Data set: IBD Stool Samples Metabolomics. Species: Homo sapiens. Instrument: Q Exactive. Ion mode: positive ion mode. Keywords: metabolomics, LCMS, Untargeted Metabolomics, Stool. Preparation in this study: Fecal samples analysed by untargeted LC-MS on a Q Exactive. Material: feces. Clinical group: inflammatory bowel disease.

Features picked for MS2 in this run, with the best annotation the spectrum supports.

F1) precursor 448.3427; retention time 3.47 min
* 100.076 -> 3
* 128.071 -> 17 = C6H10NO2+
* 255.211 -> 3
* 325.155 -> 3
* 430.332 -> 100 = C27H44NO3+
* 431.335 -> 34
* 432.338 -> 3
ID: Ion formula C27H46NO4+; adduct and structure open.

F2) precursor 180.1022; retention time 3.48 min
* 89.060 -> 1
* 91.890 -> 2
* 93.070 -> 1 = C7H9+
* 111.969 -> 14
* 119.086 -> 1 = C9H11+
* 120.081 -> 12 = C8H10N+
* 121.085 -> 1
* 121.089 -> 5 = C8H11N+•
* 121.101 -> 4 = C9H13+
* 123.081 -> 29 = C8H11O+
* 124.084 -> 1
* 129.979 -> 4
* 135.117 -> 3
* 139.964 -> 3
* 157.974 -> 4
* 162.092 -> 7 = C10H12NO+
* 174.985 -> 2
* 180.102 -> 100 = precursor
ID: Ion formula C10H14NO2+; adduct and structure open.

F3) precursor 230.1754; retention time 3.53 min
* 55.055 -> 7 = C4H7+
* 67.055 -> 7 = C5H7+
* 69.070 -> 13 = C5H9+
* 81.070 -> 10 = C6H9+
* 83.086 -> 12 = C6H11+
* 93.070 -> 6 = C7H9+
* 97.065 -> 10 = C6H9O+
* 107.086 -> 12 = C8H11+
* 109.101 -> 7 = C8H13+
* 121.101 -> 7 = C9H13+
* 149.133 -> 30 = C11H17+
* 150.136 -> 6
* 159.117 -> 11 = C12H15+
* 166.159 -> 31 = C11H20N+
* 194.154 -> 14 = C12H20NO+
* 195.139 -> 14 = C12H19O2+
* 212.165 -> 100 = C12H22NO2+
* 213.169 -> 22
ID: C12H24NO3+; most likely C12H23NO3 as [M+H]+. No structure assigned.
Possible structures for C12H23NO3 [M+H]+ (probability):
  12-amino-12-oxododecanoic acid, NC(=O)CCCCCCCCCCC(=O)O (in silico) 21%
  not listed 79%

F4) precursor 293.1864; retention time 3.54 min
* 83.086 -> 3
* 90.977 -> 15
* 108.081 -> 32 = C7H10N+
* 126.092 -> 7 = C7H12NO+
* 150.092 -> 14 = C9H12NO+
* 158.964 -> 7
* 168.102 -> 100 = C9H14NO2+
* 169.106 -> 13
* 275.176 -> 3
* 293.187 -> 7 = precursor
ID: Ion formula C16H25N2O3+; adduct and structure open.

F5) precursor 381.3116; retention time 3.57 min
* 72.081 -> 100 = C4H10N+
* 73.084 -> 7
* 81.070 -> 9 = C6H9+
* 89.107 -> 63 = C4H13N2+
* 90.977 -> 6
* 91.890 -> 7
* 98.060 -> 5 = C5H8NO+
* 109.101 -> 6 = C8H13+
* 159.117 -> 7 = C12H15+
* 161.133 -> 6 = C12H17+
* 229.195 -> 8
* 247.206 -> 6 = C17H27O+
* 292.227 -> 12 = C18H30NO2+
* 346.275 -> 22 = C22H36NO2+
* 347.277 -> 5
* 363.301 -> 41 = C22H39N2O2+
* 364.305 -> 6
* 381.312 -> 20 = precursor
ID: C22H41N2O3+; most likely C22H40N2O3 as [M+H]+. No structure assigned.
Possible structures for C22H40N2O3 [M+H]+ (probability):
  CCCCCC(O)C=CC1CCC(=O)C1CCCCC(=O)NCCCCN (in silico) 11%
  not listed 89%

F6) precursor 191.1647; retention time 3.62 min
* 57.070 -> 20 = C4H9+
* 59.050 -> 100 = C3H7O+
* 110.009 -> 4
* 119.049 -> 15
* 128.020 -> 23
* 146.030 -> 3
ID: C10H23O3+; most likely C10H22O3 as [M+H]+. No structure assigned.
Possible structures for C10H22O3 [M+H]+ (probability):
  1-(1-butoxypropan-2-yloxy)propan-2-ol, CCCCOCC(C)OCC(C)O 27%
  2-(2-butoxypropoxy)propan-1-ol, CCCCOC(C)COC(C)CO 5%
  3-(3-butoxypropoxy)propan-1-ol, CCCCOCCCOCCCO (in silico) 3%
  1-(2-butoxypropoxy)propan-2-ol, CCCCOC(C)COCC(C)O 3%
  not listed 62%

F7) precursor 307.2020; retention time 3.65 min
* 83.086 -> 4
* 122.097 -> 30 = C8H12N+
* 123.100 -> 3
* 126.092 -> 7 = C7H12NO+
* 164.107 -> 11 = C10H14NO+
* 182.118 -> 100 = C10H16NO2+
* 183.121 -> 12
* 247.181 -> 17 = C15H23N2O+
* 307.202 -> 11 = precursor
ID: Tentative composition C17H27N2O3+.

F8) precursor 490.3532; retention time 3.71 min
* 70.065 -> 16 = C4H8N+
* 100.076 -> 6 = C5H10NO+
* 107.086 -> 5 = C8H11+
* 121.065 -> 12 = C8H9O+
* 159.117 -> 5 = C12H15+
* 161.096 -> 9 = C11H13O+
* 161.133 -> 24 = C12H17+
* 165.091 -> 7 = C10H13O2+
* 255.211 -> 22 = C19H27+
* 273.222 -> 56 = C19H29O+
* 274.225 -> 13
* 383.295 -> 22 = C26H39O2+
* 384.298 -> 8
* 412.321 -> 25 = C27H42NO2+
* 430.332 -> 100 = C27H44NO3+
* 431.335 -> 29
* 472.342 -> 9
* 490.353 -> 49 = precursor
ID: Ion formula C29H48NO5+; adduct and structure open.

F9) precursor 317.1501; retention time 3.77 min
* 99.044 -> 3
* 143.049 -> 5 = C10H7O+
* 171.044 -> 3
* 194.118 -> 5 = C11H16NO2+
* 201.055 -> 100 = C12H9O3+
* 202.059 -> 7
* 229.134 -> 47 = C14H17N2O+
* 230.137 -> 4
* 243.149 -> 4
* 255.150 -> 7 = C16H19N2O+
* 257.129 -> 23 = C15H17N2O2+
* 271.144 -> 23 = C16H19N2O2+
* 289.155 -> 29 = C16H21N2O3+
* 290.158 -> 7
* 299.139 -> 19 = C17H19N2O3+
* 300.143 -> 5
* 317.150 -> 15 = precursor
ID: C17H21N2O4+; most likely C17H20N2O4 as [M+H]+. No structure assigned.

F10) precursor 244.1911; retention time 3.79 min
* 67.055 -> 3
* 81.070 -> 9 = C6H9+
* 83.086 -> 9 = C6H11+
* 93.070 -> 4
* 95.086 -> 8 = C7H11+
* 97.101 -> 5 = C7H13+
* 107.086 -> 7 = C8H11+
* 111.081 -> 4
* 121.101 -> 6 = C9H13+
* 163.148 -> 15 = C12H19+
* 173.133 -> 5 = C13H17+
* 180.175 -> 32 = C12H22N+
* 181.159 -> 7 = C12H21O+
* 181.179 -> 5
* 198.186 -> 5 = C12H24NO+
* 208.170 -> 11 = C13H22NO+
* 226.180 -> 100 = C13H24NO2+
* 227.184 -> 15
ID: C13H26NO3+; most likely C13H25NO3 as [M+H]+. No structure assigned.
Possible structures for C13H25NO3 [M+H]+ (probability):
  13-amino-13-oxotridecanoic acid, NC(=O)CCCCCCCCCCCC(=O)O (in silico) 21%
  not listed 79%

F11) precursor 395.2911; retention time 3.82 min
* 58.066 -> 9 = C3H8N+
* 67.055 -> 8 = C5H7+
* 70.066 -> 100 = C4H8N+
* 81.070 -> 13 = C6H9+
* 87.092 -> 42 = C4H11N2+
* 88.076 -> 15 = C4H10NO+
* 109.101 -> 9 = C8H13+
* 147.081 -> 7 = C10H11O+
* 163.076 -> 7 = C10H11O2+
* 180.103 -> 7 = C10H14NO2+
* 245.191 -> 14 = C17H25O+
* 273.185 -> 6
* 330.243 -> 20 = C21H32NO2+
* 359.270 -> 32 = C22H35N2O2+
* 360.273 -> 7
* 377.280 -> 57 = C22H37N2O3+
* 378.283 -> 12
* 395.291 -> 32 = precursor
ID: C22H39N2O4+; most likely C22H38N2O4 as [M+H]+. No structure assigned.

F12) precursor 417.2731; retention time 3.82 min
* 57.070 -> 4 = C4H9+
* 60.949 -> 3
* 63.909 -> 3
* 71.086 -> 5 = C5H11+
* 90.977 -> 3
* 91.890 -> 3
* 101.060 -> 8 = C5H9O2+
* 111.044 -> 11 = C6H7O2+
* 118.153 -> 3
* 129.055 -> 15 = C6H9O3+
* 147.066 -> 9 = C6H11O4+
* 150.881 -> 3
* 181.069 -> 3
* 201.113 -> 18 = C10H17O4+
* 323.114 -> 4
* 401.219 -> 4
* 410.228 -> 4
* 417.273 -> 100 = precursor
ID: Ion formula C22H38N2NaO4+; adduct and structure open. This ion alone may not settle the call.

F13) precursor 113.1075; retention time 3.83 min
* 55.055 -> 5 = C4H7+
* 58.066 -> 13 = C3H8N+
* 68.050 -> 8 = C4H6N+
* 69.070 -> 8 = C5H9+
* 70.065 -> 95 = C4H8N+
* 71.029 -> 52
* 72.081 -> 42 = C4H10N+
* 72.937 -> 24
* 79.054 -> 10
* 80.035 -> 14
* 81.058 -> 5
* 85.076 -> 22 = C4H9N2+
* 86.060 -> 5
* 90.948 -> 7
* 96.044 -> 6
* 96.081 -> 100 = C6H10N+
* 97.084 -> 6
* 113.108 -> 49 = precursor
ID: Ion formula C6H13N2+; adduct and structure open.

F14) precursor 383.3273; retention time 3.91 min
* 67.055 -> 5 = C5H7+
* 70.066 -> 12 = C4H8N+
* 72.081 -> 61 = C4H10N+
* 81.070 -> 12 = C6H9+
* 91.890 -> 11
* 93.070 -> 8 = C7H9+
* 95.086 -> 7 = C7H11+
* 119.086 -> 5 = C9H11+
* 121.101 -> 8 = C9H13+
* 123.042 -> 8
* 149.132 -> 5 = C11H17+
* 217.100 -> 5
* 288.131 -> 5
* 345.902 -> 5
* 348.291 -> 46 = C22H38NO2+
* 349.294 -> 19
* 365.316 -> 100 = C22H41N2O2+
* 366.320 -> 25
ID: C22H43N2O3+; most likely C22H42N2O3 as [M+H]+. No structure assigned.

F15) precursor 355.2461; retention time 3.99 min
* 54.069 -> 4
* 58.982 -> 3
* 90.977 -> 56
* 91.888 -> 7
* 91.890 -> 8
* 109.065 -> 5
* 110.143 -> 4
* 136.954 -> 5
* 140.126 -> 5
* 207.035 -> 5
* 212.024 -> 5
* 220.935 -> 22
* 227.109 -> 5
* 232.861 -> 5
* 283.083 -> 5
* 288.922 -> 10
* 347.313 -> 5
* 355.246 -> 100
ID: Unknown.

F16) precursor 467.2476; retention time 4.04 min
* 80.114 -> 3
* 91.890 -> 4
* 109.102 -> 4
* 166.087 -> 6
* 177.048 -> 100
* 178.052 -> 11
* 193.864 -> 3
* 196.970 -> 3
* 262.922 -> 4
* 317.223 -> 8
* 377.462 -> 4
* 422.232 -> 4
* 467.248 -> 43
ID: Unassigned.

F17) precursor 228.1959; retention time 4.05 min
* 55.055 -> 18 = C4H7+
* 67.055 -> 25 = C5H7+
* 69.070 -> 15 = C5H9+
* 81.070 -> 33 = C6H9+
* 83.086 -> 37 = C6H11+
* 93.070 -> 14 = C7H9+
* 95.086 -> 100 = C7H11+
* 97.101 -> 25 = C7H13+
* 100.112 -> 38 = C6H14N+
* 107.086 -> 12 = C8H11+
* 109.101 -> 59 = C8H13+
* 111.081 -> 13 = C7H11O+
* 119.086 -> 19 = C9H11+
* 133.101 -> 17 = C10H13+
* 147.117 -> 13 = C11H15+
* 149.133 -> 11 = C11H17+
* 175.149 -> 60 = C13H19+
* 193.160 -> 27 = C13H21O+
ID: Ion formula C13H26NO2+; adduct and structure open.

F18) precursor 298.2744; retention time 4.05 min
* 55.055 -> 26 = C4H7+
* 57.070 -> 28 = C4H9+
* 67.055 -> 20 = C5H7+
* 69.070 -> 100 = C5H9+
* 81.070 -> 58 = C6H9+
* 83.086 -> 99 = C6H11+
* 87.044 -> 35 = C4H7O2+
* 89.060 -> 20
* 95.086 -> 51 = C7H11+
* 97.101 -> 66 = C7H13+
* 109.102 -> 28 = C8H13+
* 111.117 -> 34 = C8H15+
* 121.102 -> 23 = C9H13+
* 123.117 -> 28 = C9H15+
* 133.102 -> 26 = C10H13+
* 147.117 -> 22 = C11H15+
* 245.227 -> 23 = C18H29+
* 298.274 -> 80 = precursor
ID: Ion formula C18H36NO2+; adduct and structure open.

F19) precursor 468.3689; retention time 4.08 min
* 81.070 -> 34 = C6H9+
* 109.101 -> 54 = C8H13+
* 121.101 -> 22 = C9H13+
* 145.102 -> 51 = C11H13+
* 169.101 -> 26 = C13H13+
* 171.117 -> 39 = C13H15+
* 251.179 -> 31 = C19H23+
* 253.195 -> 32 = C19H25+
* 279.211 -> 23
* 297.222 -> 43
* 361.289 -> 31
* 379.300 -> 95 = C27H39O+
* 380.303 -> 33
* 397.310 -> 100 = C27H41O2+
* 398.313 -> 30
* 415.321 -> 57 = C27H43O3+
* 416.324 -> 22
* 433.332 -> 23 = C27H45O4+
ID: C27H50NO5+; most likely C27H46O5 as [M+NH4]+. No structure assigned.

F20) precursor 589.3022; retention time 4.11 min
* 91.889 -> 7
* 132.081 -> 7 = C9H10N+
* 133.065 -> 36 = C9H9O+
* 134.097 -> 11 = C9H12N+
* 164.984 -> 5
* 180.102 -> 17 = C10H14NO2+
* 200.953 -> 5
* 257.165 -> 38 = C16H21N2O+
* 258.169 -> 8
* 299.140 -> 11 = C17H19N2O3+
* 300.143 -> 8
* 301.070 -> 6
* 301.155 -> 11 = C17H21N2O3+
* 313.071 -> 6 = C17H13O6+
* 314.215 -> 6
* 345.145 -> 100 = C18H21N2O5+
* 346.147 -> 21
* 549.959 -> 5
ID: C33H41N4O6+; most likely C33H40N4O6 as [M+H]+. No structure assigned. Class: Tetrapyrroles and derivatives.
Possible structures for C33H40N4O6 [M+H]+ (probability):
  C=CC1=C(C)C(=O)NC1Cc1[nH]c(Cc2[nH]c3c(c2C)C(=O)CC3=C2NC(C(=O)O)C(C)C2CCC(=O)O)c(CC)c1C 33%
  C=CC1=C(C)C(=O)NC1Cc1[nH]c(Cc2[nH]c3c(c2C)C(=O)CC3=C2NC(CC(=O)O)C(C)C2CC(=O)O)c(CC)c1C 8%
  CC=C1C(Cc2[nH]c(Cc3[nH]c(CC4=NC(=O)C(CC)=C4C)c(C)c3CCC(=O)O)c(CCC(=O)O)c2C)=NC(=O)C1C 6%
  not listed 53%

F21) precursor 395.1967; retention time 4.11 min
* 86.093 -> 4
* 107.049 -> 36 = C7H7O+
* 128.113 -> 4
* 200.986 -> 4
* 214.765 -> 4
* 229.133 -> 22 = C14H17N2O+
* 277.199 -> 4
* 289.155 -> 100 = C16H21N2O3+
* 290.158 -> 15
* 395.197 -> 12 = precursor
ID: C23H27N2O4+; most likely C23H26N2O4 as [M+H]+. No structure assigned.

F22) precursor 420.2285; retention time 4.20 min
* 130.066 -> 29 = C9H8N+
* 166.087 -> 60 = C9H12NO2+
* 167.090 -> 6
* 180.102 -> 22 = C10H14NO2+
* 291.170 -> 11 = C16H23N2O3+
* 295.144 -> 100 = C18H19N2O2+
* 296.148 -> 21
* 303.171 -> 7 = C17H23N2O3+
ID: Tentative composition C25H30N3O3+.

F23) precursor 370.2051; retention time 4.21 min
* 67.055 -> 12 = C5H7+
* 69.070 -> 10 = C5H9+
* 86.006 -> 11 = C3H4NS+
* 93.070 -> 12 = C7H9+
* 95.086 -> 16 = C7H11+
* 105.070 -> 10 = C8H9+
* 109.102 -> 11 = C8H13+
* 116.071 -> 37 = C5H10NO2+
* 119.086 -> 11 = C9H11+
* 132.012 -> 100 = C4H6NO2S+
* 189.165 -> 11 = C14H21+
* 192.033 -> 11 = C6H10NO4S+
* 264.179 -> 16 = C16H26NS+
* 310.183 -> 86 = C17H28NO2S+
* 311.187 -> 20
* 324.200 -> 77 = C18H30NO2S+
* 325.204 -> 13
* 370.205 -> 85 = precursor
ID: C19H32NO4S+; most likely C19H31NO4S as [M+H]+. No structure assigned.

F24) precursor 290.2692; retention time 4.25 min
* 56.050 -> 5 = C3H6N+
* 57.070 -> 4 = C4H9+
* 58.066 -> 6 = C3H8N+
* 71.086 -> 3 = C5H11+
* 74.060 -> 8 = C3H8NO+
* 86.060 -> 1
* 88.076 -> 5 = C4H10NO+
* 90.977 -> 2
* 91.889 -> 2
* 118.086 -> 5 = C5H12NO2+
* 122.081 -> 8 = C4H12NO3+
* 127.076 -> 1
* 166.087 -> 10
* 226.181 -> 1
* 242.248 -> 36 = C15H32NO+
* 243.252 -> 7
* 272.258 -> 3 = C16H34NO2+
* 290.269 -> 100 = precursor
ID: Ion formula C16H36NO3+; adduct and structure open.

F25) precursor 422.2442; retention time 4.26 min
* 82.945 -> 4
* 90.977 -> 5
* 108.081 -> 7 = C7H10N+
* 126.091 -> 4 = C7H12NO+
* 130.066 -> 100 = C9H8N+
* 131.069 -> 12
* 131.118 -> 3
* 150.092 -> 6 = C9H12NO+
* 168.102 -> 49 = C9H14NO2+
* 169.106 -> 3
* 180.102 -> 24 = C10H14NO2+
* 275.176 -> 3
* 293.186 -> 21 = C16H25N2O3+
* 294.190 -> 5
ID: C25H32N3O3+; most likely C25H31N3O3 as [M+H]+. No structure assigned.

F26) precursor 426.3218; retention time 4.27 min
* 81.070 -> 5 = C6H9+
* 91.889 -> 4
* 105.070 -> 5 = C8H9+
* 107.086 -> 6 = C8H11+
* 109.101 -> 3
* 119.086 -> 3 = C9H11+
* 121.102 -> 4 = C9H13+
* 145.102 -> 6 = C11H13+
* 147.117 -> 6 = C11H15+
* 213.164 -> 9 = C16H21+
* 245.154 -> 6
* 319.243 -> 6
* 337.254 -> 6 = C24H33O+
* 355.263 -> 100 = C24H35O2+
* 356.266 -> 25
* 373.274 -> 37 = C24H37O3+
* 374.277 -> 11
* 401.873 -> 4
ID: [M+NH4]+ of C24H40O5. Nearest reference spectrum cholic acid, CC(CCC(=O)O)C1CCC2C3C(O)CC4CC(O)CCC4(C)C3CC(O)C12C; the fit is partial, so an isomer is as likely.

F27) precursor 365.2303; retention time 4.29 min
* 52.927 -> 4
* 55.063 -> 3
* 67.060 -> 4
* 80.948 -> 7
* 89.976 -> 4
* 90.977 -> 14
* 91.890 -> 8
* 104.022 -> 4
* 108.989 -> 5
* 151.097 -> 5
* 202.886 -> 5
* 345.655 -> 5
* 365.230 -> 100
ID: No confident match or formula.

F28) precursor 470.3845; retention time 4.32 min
* 81.070 -> 13 = C6H9+
* 95.086 -> 12 = C7H11+
* 109.101 -> 27 = C8H13+
* 145.101 -> 23 = C11H13+
* 147.117 -> 11 = C11H15+
* 159.117 -> 21 = C12H15+
* 213.164 -> 13 = C16H21+
* 227.179 -> 12 = C17H23+
* 253.195 -> 18 = C19H25+
* 255.211 -> 19 = C19H27+
* 273.221 -> 12
* 363.305 -> 16
* 381.316 -> 81 = C27H41O+
* 382.319 -> 27
* 399.326 -> 100 = C27H43O2+
* 400.329 -> 30
* 417.337 -> 49 = C27H45O3+
* 418.340 -> 17
ID: C27H52NO5+; most likely C27H48O5 as [M+NH4]+. No structure assigned.
Possible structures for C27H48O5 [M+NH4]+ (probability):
  5beta-Bufol, CC(CCCC(C)(O)CO)C1CCC2C3C(O)CC4CC(O)CCC4(C)C3CC(O)C12C 14%
  5b-Cholestane-3a,7a,12a,24,25-pentol, CC(CCC(O)C(C)(C)O)C1CCC2C3C(O)CC4CC(O)CCC4(C)C3CC(O)C12C 8%
  5b-Cholestane-3a,7a,12a,23R,25-pentol, CC(CC(O)CC(C)(C)O)C1CCC2C3C(O)CC4CC(O)CCC4(C)C3CC(O)C12C 5%
  5beta-cholestane-3alpha,7alpha,12alpha,24,26-pentol, CC(CO)C(O)CCC(C)C1CCC2C3C(O)CC4CC(O)CCC4(C)C3CC(O)C12C 4%
  not listed 69%

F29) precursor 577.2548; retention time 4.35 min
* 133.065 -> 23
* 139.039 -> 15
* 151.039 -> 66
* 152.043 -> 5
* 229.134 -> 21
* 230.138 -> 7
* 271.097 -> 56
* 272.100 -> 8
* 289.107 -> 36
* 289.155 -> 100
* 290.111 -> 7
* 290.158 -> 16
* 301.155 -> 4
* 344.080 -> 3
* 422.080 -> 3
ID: Unassigned.
